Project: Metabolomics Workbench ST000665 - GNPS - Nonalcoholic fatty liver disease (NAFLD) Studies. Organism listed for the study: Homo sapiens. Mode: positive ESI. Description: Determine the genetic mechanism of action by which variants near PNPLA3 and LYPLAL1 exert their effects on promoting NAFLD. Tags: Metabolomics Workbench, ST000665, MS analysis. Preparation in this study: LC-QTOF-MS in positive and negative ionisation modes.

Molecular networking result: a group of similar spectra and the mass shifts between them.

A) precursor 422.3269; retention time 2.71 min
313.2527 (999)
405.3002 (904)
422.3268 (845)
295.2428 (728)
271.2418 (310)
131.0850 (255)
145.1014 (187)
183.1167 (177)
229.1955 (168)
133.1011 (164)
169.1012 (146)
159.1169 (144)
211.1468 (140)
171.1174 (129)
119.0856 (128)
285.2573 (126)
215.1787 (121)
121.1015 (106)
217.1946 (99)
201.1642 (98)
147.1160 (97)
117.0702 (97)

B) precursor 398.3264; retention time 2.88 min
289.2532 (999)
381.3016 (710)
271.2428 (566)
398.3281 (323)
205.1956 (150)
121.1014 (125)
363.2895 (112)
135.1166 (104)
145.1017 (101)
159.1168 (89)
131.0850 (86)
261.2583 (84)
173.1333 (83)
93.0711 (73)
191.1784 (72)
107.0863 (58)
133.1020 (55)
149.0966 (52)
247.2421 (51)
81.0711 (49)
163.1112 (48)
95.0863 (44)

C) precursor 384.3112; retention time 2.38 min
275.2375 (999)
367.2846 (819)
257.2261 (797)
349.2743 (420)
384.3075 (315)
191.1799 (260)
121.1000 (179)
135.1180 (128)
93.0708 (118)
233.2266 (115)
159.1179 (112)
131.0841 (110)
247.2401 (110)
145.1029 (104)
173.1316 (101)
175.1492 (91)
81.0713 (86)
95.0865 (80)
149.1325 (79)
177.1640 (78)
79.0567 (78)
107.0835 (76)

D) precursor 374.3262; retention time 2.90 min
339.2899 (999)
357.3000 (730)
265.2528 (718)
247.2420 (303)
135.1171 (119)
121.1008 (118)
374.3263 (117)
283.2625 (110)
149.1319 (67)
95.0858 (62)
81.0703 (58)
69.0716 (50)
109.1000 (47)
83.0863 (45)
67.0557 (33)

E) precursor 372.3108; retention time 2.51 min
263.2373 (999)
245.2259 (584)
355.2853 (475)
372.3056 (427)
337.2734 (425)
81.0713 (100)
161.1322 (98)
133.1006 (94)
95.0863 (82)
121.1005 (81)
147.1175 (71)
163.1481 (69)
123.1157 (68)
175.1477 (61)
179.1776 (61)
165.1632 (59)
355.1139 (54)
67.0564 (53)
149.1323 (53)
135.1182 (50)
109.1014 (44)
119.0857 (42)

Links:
D vs E: delta m/z 2.0154, +H2
B vs E: delta m/z 26.0156, +C2H2
B vs C: delta m/z 14.0152, +CH2
A vs B: delta m/z 24.0005, +C2

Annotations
D: Lipid MG 18:1 (C21H40O4, [M+NH4]+); chains and positions are not fixed.
E: Lipid MG 18:2 (C21H38O4, [M+NH4]+); chains and positions are not fixed.
B: Composition C23H44NO4+; not identified further. Class: Glycerolipids.
C: Tentative composition C22H42NO4+. This ion alone may not settle the call.
A: Composition C25H44NO4+; not identified further. Class: Glycerolipids.
